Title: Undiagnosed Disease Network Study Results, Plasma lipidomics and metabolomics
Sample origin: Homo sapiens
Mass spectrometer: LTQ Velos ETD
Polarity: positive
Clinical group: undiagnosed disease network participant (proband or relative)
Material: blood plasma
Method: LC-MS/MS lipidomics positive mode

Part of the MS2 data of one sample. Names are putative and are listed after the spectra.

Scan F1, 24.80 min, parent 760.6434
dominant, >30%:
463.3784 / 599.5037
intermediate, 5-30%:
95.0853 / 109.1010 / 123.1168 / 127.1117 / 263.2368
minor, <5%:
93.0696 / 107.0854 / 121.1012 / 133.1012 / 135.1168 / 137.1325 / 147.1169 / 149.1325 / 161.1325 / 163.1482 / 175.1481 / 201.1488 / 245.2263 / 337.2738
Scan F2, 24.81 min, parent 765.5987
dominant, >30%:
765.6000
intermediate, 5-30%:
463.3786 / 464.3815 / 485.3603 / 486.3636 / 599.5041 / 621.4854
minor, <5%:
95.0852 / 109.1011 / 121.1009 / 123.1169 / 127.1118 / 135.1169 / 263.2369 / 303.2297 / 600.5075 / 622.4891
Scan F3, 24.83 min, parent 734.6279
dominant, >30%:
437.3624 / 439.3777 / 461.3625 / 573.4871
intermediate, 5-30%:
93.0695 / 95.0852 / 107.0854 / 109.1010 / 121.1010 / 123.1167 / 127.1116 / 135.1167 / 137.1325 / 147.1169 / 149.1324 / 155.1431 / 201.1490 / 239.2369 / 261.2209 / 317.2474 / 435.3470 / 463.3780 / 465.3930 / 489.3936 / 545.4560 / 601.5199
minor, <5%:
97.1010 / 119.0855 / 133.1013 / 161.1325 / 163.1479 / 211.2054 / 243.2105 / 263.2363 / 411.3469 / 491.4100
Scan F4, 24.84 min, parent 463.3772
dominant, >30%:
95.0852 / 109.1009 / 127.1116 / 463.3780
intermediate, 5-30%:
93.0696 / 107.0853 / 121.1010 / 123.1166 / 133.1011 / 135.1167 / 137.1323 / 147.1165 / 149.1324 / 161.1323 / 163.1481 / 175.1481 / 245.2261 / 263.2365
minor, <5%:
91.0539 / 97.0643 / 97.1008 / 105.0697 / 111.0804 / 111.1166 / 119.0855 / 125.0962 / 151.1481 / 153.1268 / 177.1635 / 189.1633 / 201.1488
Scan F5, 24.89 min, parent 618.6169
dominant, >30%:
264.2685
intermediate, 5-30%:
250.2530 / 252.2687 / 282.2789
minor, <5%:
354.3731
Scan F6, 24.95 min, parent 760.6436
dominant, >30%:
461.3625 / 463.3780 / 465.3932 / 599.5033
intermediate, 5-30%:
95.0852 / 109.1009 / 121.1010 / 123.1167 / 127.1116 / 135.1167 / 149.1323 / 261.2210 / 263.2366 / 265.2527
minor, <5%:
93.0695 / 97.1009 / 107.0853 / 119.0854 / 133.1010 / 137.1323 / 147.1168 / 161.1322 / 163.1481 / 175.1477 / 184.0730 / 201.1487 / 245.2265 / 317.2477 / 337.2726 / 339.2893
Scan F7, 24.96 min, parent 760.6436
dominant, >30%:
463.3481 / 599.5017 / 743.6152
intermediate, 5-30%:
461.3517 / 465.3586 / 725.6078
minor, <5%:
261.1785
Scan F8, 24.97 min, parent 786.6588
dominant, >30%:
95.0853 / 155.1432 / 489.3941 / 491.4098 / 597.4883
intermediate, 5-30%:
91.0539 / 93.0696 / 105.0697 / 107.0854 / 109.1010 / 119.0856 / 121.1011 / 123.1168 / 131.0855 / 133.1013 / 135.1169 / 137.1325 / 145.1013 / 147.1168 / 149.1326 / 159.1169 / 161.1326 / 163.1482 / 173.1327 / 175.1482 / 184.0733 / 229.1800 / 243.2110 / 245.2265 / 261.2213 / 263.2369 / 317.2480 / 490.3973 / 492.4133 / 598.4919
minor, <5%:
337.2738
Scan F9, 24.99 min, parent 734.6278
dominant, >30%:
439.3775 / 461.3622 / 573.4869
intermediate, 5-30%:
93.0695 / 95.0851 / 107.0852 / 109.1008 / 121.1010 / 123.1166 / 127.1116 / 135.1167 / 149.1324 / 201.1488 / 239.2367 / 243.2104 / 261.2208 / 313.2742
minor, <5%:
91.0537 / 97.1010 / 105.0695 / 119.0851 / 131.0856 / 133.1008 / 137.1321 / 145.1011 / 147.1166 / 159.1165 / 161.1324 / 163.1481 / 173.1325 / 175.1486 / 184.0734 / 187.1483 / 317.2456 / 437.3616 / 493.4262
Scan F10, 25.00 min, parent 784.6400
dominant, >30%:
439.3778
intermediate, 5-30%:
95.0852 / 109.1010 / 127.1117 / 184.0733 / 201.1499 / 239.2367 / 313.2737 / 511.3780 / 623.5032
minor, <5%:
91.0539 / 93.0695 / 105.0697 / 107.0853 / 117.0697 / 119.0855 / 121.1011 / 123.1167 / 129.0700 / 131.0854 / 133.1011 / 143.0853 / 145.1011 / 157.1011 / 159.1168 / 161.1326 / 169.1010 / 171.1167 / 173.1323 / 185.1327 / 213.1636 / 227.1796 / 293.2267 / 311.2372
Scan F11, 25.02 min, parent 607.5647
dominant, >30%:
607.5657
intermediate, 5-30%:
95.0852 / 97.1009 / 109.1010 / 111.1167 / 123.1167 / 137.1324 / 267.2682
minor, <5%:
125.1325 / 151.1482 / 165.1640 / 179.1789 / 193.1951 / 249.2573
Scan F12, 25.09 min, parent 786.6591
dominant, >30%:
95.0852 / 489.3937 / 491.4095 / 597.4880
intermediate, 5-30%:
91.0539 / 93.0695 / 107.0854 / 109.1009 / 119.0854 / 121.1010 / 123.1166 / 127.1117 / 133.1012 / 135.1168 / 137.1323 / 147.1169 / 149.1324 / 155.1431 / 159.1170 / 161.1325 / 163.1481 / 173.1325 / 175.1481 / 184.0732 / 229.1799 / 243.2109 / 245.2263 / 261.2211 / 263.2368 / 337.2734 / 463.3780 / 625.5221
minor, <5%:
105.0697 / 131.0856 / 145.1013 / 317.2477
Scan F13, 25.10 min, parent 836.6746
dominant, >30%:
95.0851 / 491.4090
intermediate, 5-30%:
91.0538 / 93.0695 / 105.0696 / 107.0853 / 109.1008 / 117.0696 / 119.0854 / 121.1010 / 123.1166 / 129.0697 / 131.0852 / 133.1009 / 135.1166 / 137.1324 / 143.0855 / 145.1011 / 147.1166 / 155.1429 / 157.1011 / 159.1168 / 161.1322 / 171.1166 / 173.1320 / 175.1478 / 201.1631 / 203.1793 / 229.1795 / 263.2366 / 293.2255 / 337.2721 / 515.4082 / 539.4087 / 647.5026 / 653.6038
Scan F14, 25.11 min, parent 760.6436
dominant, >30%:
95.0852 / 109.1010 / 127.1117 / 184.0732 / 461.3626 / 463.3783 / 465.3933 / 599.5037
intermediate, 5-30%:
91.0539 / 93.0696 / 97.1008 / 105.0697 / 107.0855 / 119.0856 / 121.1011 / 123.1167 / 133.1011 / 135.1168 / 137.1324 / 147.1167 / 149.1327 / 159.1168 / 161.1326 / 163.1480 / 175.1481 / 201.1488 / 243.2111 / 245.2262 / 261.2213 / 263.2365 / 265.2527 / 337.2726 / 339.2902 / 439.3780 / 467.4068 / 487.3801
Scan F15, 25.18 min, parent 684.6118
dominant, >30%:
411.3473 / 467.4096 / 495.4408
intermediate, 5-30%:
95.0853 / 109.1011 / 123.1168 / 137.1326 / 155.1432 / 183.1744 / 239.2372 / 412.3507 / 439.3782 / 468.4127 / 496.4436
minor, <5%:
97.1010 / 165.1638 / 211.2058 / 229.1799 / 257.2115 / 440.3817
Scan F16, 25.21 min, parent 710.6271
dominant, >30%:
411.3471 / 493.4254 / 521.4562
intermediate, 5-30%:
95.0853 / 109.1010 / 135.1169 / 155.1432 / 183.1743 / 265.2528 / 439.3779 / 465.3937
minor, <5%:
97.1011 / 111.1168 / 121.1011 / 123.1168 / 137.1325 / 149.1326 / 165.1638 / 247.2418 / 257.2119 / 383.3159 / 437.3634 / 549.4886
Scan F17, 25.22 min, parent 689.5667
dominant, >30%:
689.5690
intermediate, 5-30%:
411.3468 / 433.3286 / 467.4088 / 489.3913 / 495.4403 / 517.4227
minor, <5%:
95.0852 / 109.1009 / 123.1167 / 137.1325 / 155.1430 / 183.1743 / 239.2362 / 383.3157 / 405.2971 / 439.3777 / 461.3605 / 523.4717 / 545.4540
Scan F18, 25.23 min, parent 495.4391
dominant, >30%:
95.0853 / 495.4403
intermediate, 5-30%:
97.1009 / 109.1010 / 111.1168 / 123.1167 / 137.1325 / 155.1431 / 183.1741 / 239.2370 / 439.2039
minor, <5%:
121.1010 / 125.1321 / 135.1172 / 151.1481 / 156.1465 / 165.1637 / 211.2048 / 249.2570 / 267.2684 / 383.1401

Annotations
F1 (760.6434): triacylglycerol; TG 44:4; C47H82O6; [M+NH4]+.
Fragment ions: 599.5037: C39H67O4+ | 463.3784: C29H51O4+ | 263.2368: C18H31O+ | 245.2263: C18H29+ | 127.1117: C8H15O+ | 123.1168: C9H15+ | 121.1012: C9H13+ | 109.1010: C8H13+ | 95.0853: C7H11+
F2 (765.5987): Ion formula probably C47H82NaO6+.
Fragment ions: 765.6000: precursor | 621.4854: C39H66NaO4+ | 599.5041: C39H67O4+ | 463.3786: C29H51O4+ | 303.2297: C18H32NaO2+ | 263.2369: C18H31O+ | 127.1118: C8H15O+ | 109.1011: C8H13+ | 95.0852: C7H11+
F3 (734.6279): Lipid: TG 42:3 (C45H80O6, [M+NH4]+).
Fragment ions: 601.5199: C39H69O4+ | 573.4871: C37H65O4+ | 545.4560: C35H61O4+ | 491.4100: C31H55O4+ | 489.3936: C31H53O4+ | 465.3930: C29H53O4+ | 463.3780: C29H51O4+ | 461.3625: C29H49O4+ | 439.3777: C27H51O4+ | 437.3624: C27H49O4+ | 435.3470: C27H47O4+ | 317.2474: C21H33O2+ | 263.2363: C18H31O+ | 261.2209: C18H29O+ | 243.2105: C18H27+ | 239.2369: C16H31O+ | 211.2054: C14H27O+ | 201.1490: C11H21O3+ | 163.1479: C12H19+ | 161.1325: C12H17+ | 155.1431: C10H19O+ | 149.1324: C11H17+ | 147.1169: C11H15+ | 137.1325: C10H17+ | 135.1167: C10H15+ | 133.1013: C10H13+ | 127.1116: C8H15O+ | 123.1167: C9H15+ | 121.1010: C9H13+ | 119.0855: C9H11+ | 109.1010: C8H13+ | 107.0854: C8H11+ | 97.1010: C7H13+ | 95.0852: C7H11+ | 93.0695: C7H9+
F4 (463.3772): The ion is C29H51O4+. Class: Glycerolipids.
Fragment ions: 463.3780: precursor | 263.2365: C18H31O+ | 245.2261: C18H29+ | 201.1488: C11H21O3+ | 189.1633: C14H21+ | 175.1481: C13H19+ | 163.1481: C12H19+ | 161.1323: C12H17+ | 151.1481: C11H19+ | 149.1324: C11H17+ | 147.1165: C11H15+ | 137.1323: C10H17+ | 135.1167: C10H15+ | 133.1011: C10H13+ | 127.1116: C8H15O+ | 123.1166: C9H15+ | 121.1010: C9H13+ | 119.0855: C9H11+ | 109.1009: C8H13+ | 107.0853: C8H11+ | 105.0697: C8H9+ | 97.1008: C7H13+ | 95.0852: C7H11+ | 93.0696: C7H9+ | 91.0539: C7H7+
F5 (618.6169): [M+H-H2O]+ of Cer 18:1;O2/23:0, C41H81NO3 (rule-based lipid annotation).
Fragment ions: 282.2789: C18H36NO+ | 264.2685: C18H34N+ | 252.2687: C17H34N+ | 250.2530: C17H32N+
F6 (760.6436): Level 3: TG 44:4 | C47H82O6 | [M+NH4]+.
Fragment ions: 599.5033: C39H67O4+ | 465.3932: C29H53O4+ | 463.3780: C29H51O4+ | 461.3625: C29H49O4+ | 265.2527: C18H33O+ | 263.2366: C18H31O+ | 261.2210: C18H29O+ | 201.1487: C11H21O3+ | 163.1481: C12H19+ | 161.1322: C12H17+ | 149.1323: C11H17+ | 135.1167: C10H15+ | 133.1010: C10H13+ | 127.1116: C8H15O+ | 123.1167: C9H15+ | 121.1010: C9H13+ | 109.1009: C8H13+ | 95.0852: C7H11+ | 93.0695: C7H9+
F7 (760.6436): The ion is C47H86NO6+. Confidence 0.92.
Fragment ions: 743.6152: C47H83O6+ (loss of NH3) | 725.6078: C47H81O5+ (loss of H2O + NH3) | 599.5017: C39H67O4+ | 465.3586: C28H49O5+ | 461.3517: C28H47NO4+•
F8 (786.6588): Level 3: TG 46:5 | C49H84O6 | [M+NH4]+.
Fragment ions: 597.4883: C39H65O4+ | 491.4098: C31H55O4+ | 489.3941: C31H53O4+ | 337.2738: C21H37O3+ | 317.2480: C21H33O2+ | 263.2369: C18H31O+ | 261.2213: C18H29O+ | 245.2265: C18H29+ | 243.2110: C18H27+ | 229.1800: C13H25O3+ | 175.1482: C13H19+ | 173.1327: C13H17+ | 163.1482: C12H19+ | 161.1326: C12H17+ | 159.1169: C12H15+ | 155.1432: C10H19O+ | 149.1326: C11H17+ | 147.1168: C11H15+ | 145.1013: C11H13+ | 137.1325: C10H17+ | 135.1169: C10H15+ | 133.1013: C10H13+ | 131.0855: C10H11+ | 123.1168: C9H15+ | 121.1011: C9H13+ | 119.0856: C9H11+ | 109.1010: C8H13+ | 107.0854: C8H11+ | 105.0697: C8H9+ | 95.0853: C7H11+ | 93.0696: C7H9+ | 91.0539: C7H7+
F9 (734.6278): Lipid: TG 42:3 (C45H80O6, [M+NH4]+).
Fragment ions: 573.4869: C37H65O4+ | 461.3622: C29H49O4+ | 439.3775: C27H51O4+ | 317.2456: C21H33O2+ | 313.2742: C19H37O3+ | 261.2208: C18H29O+ | 243.2104: C18H27+ | 239.2367: C16H31O+ | 201.1488: C11H21O3+ | 173.1325: C13H17+ | 163.1481: C12H19+ | 149.1324: C11H17+ | 147.1166: C11H15+ | 135.1167: C10H15+ | 133.1008: C10H13+ | 127.1116: C8H15O+ | 123.1166: C9H15+ | 121.1010: C9H13+ | 119.0851: C9H11+ | 109.1008: C8H13+ | 107.0852: C8H11+ | 95.0851: C7H11+ | 93.0695: C7H9+
F10 (784.6400): Level 3: TG 46:6 | C49H82O6 | [M+NH4]+.
Fragment ions: 623.5032: C41H67O4+ | 511.3780: C33H51O4+ | 439.3778: C27H51O4+ | 313.2737: C19H37O3+ | 311.2372: C22H31O+ | 293.2267: C22H29+ | 239.2367: C16H31O+ | 131.0854: C10H11+ | 127.1117: C8H15O+ | 119.0855: C9H11+ | 109.1010: C8H13+ | 95.0852: C7H11+
F11 (607.5647): The ion is C39H75O4+. Confidence 1.00.
Fragment ions: 607.5657: precursor | 267.2682: C18H35O+ | 249.2573: C18H33+ | 165.1640: C12H21+ | 151.1482: C11H19+ | 137.1324: C10H17+ | 125.1325: C9H17+ | 123.1167: C9H15+ | 111.1167: C8H15+ | 109.1010: C8H13+ | 97.1009: C7H13+ | 95.0852: C7H11+
F12 (786.6591): [M+NH4]+ of TG 46:5, C49H84O6 (rule-based lipid annotation).
Fragment ions: 597.4880: C39H65O4+ | 491.4095: C31H55O4+ | 489.3937: C31H53O4+ | 463.3780: C29H51O4+ | 337.2734: C21H37O3+ | 263.2368: C18H31O+ | 261.2211: C18H29O+ | 245.2263: C18H29+ | 243.2109: C18H27+ | 229.1799: C13H25O3+ | 175.1481: C13H19+ | 173.1325: C13H17+ | 163.1481: C12H19+ | 161.1325: C12H17+ | 159.1170: C12H15+ | 155.1431: C10H19O+ | 149.1324: C11H17+ | 147.1169: C11H15+ | 145.1013: C11H13+ | 137.1323: C10H17+ | 135.1168: C10H15+ | 133.1012: C10H13+ | 131.0856: C10H11+ | 127.1117: C8H15O+ | 123.1166: C9H15+ | 121.1010: C9H13+ | 119.0854: C9H11+ | 109.1009: C8H13+ | 107.0854: C8H11+ | 105.0697: C8H9+ | 95.0852: C7H11+ | 93.0695: C7H9+ | 91.0539: C7H7+
F13 (836.6746): [M+NH4]+ of TG 50:8, C53H86O6 (rule-based lipid annotation).
Fragment ions: 647.5026: C43H67O4+ | 539.4087: C35H55O4+ | 515.4082: C33H55O4+ | 491.4090: C31H55O4+ | 337.2721: C21H37O3+ | 293.2255: C22H29+ | 263.2366: C18H31O+ | 229.1795: C13H25O3+ | 203.1793: C15H23+ | 201.1631: C15H21+ | 175.1478: C13H19+ | 173.1320: C13H17+ | 171.1166: C13H15+ | 161.1322: C12H17+ | 159.1168: C12H15+ | 157.1011: C12H13+ | 155.1429: C10H19O+ | 147.1166: C11H15+ | 145.1011: C11H13+ | 143.0855: C11H11+ | 137.1324: C10H17+ | 135.1166: C10H15+ | 133.1009: C10H13+ | 131.0852: C10H11+ | 129.0697: C10H9+ | 123.1166: C9H15+ | 121.1010: C9H13+ | 119.0854: C9H11+ | 117.0696: C9H9+ | 109.1008: C8H13+ | 107.0853: C8H11+ | 105.0696: C8H9+ | 95.0851: C7H11+ | 93.0695: C7H9+ | 91.0538: C7H7+
F14 (760.6436): Level 3: TG 44:4 | C47H82O6 | [M+NH4]+.
Fragment ions: 599.5037: C39H67O4+ | 487.3801: C31H51O4+ | 467.4068: C29H55O4+ | 465.3933: C29H53O4+ | 463.3783: C29H51O4+ | 461.3626: C29H49O4+ | 439.3780: C27H51O4+ | 339.2902: C21H39O3+ | 337.2726: C21H37O3+ | 265.2527: C18H33O+ | 263.2365: C18H31O+ | 261.2213: C18H29O+ | 245.2262: C18H29+ | 243.2111: C18H27+ | 201.1488: C11H21O3+ | 175.1481: C13H19+ | 163.1480: C12H19+ | 161.1326: C12H17+ | 159.1168: C12H15+ | 149.1327: C11H17+ | 147.1167: C11H15+ | 137.1324: C10H17+ | 135.1168: C10H15+ | 133.1011: C10H13+ | 127.1117: C8H15O+ | 123.1167: C9H15+ | 121.1011: C9H13+ | 119.0856: C9H11+ | 109.1010: C8H13+ | 107.0855: C8H11+ | 105.0697: C8H9+ | 97.1008: C7H13+ | 95.0852: C7H11+ | 93.0696: C7H9+ | 91.0539: C7H7+
F15 (684.6118): Lipid: TG 38:0 (C41H78O6, [M+NH4]+). Sum composition; the individual chains are not resolved.
Fragment ions: 495.4408: C31H59O4+ | 467.4096: C29H55O4+ | 439.3782: C27H51O4+ | 411.3473: C25H47O4+ | 239.2372: C16H31O+ | 183.1744: C12H23O+ | 155.1432: C10H19O+ | 137.1326: C10H17+ | 123.1168: C9H15+ | 109.1011: C8H13+ | 97.1010: C7H13+ | 95.0853: C7H11+
F16 (710.6271): Lipid: TG 40:1 (C43H80O6, [M+NH4]+).
Fragment ions: 521.4562: C33H61O4+ | 493.4254: C31H57O4+ | 465.3937: C29H53O4+ | 439.3779: C27H51O4+ | 411.3471: C25H47O4+ | 265.2528: C18H33O+ | 247.2418: C18H31+ | 183.1743: C12H23O+ | 155.1432: C10H19O+ | 137.1325: C10H17+ | 135.1169: C10H15+ | 121.1011: C9H13+ | 109.1010: C8H13+ | 97.1011: C7H13+ | 95.0853: C7H11+
F17 (689.5667): Ion formula probably C41H78NaO6+.
Fragment ions: 689.5690: precursor | 545.4540: C33H62NaO4+ | 517.4227: C31H58NaO4+ | 489.3913: C29H54NaO4+ | 461.3605: C27H50NaO4+ | 439.3777: C27H51O4+ | 433.3286: C25H46NaO4+ | 411.3468: C25H47O4+ | 405.2971: C23H42NaO4+ | 383.3157: C23H43O4+ | 239.2362: C16H31O+ | 183.1743: C12H23O+ | 155.1430: C10H19O+ | 137.1325: C10H17+ | 109.1009: C8H13+ | 95.0852: C7H11+
F18 (495.4391): The ion is C31H59O4+. Possibly formed in the source. Confidence 0.98.
Fragment ions: 495.4403: precursor | 267.2684: C18H35O+ | 239.2370: C16H31O+ | 183.1741: C12H23O+ | 165.1637: C12H21+ | 155.1431: C10H19O+ | 151.1481: C11H19+ | 137.1325: C10H17+ | 123.1167: C9H15+ | 111.1168: C8H15+ | 109.1010: C8H13+ | 97.1009: C7H13+ | 95.0853: C7H11+
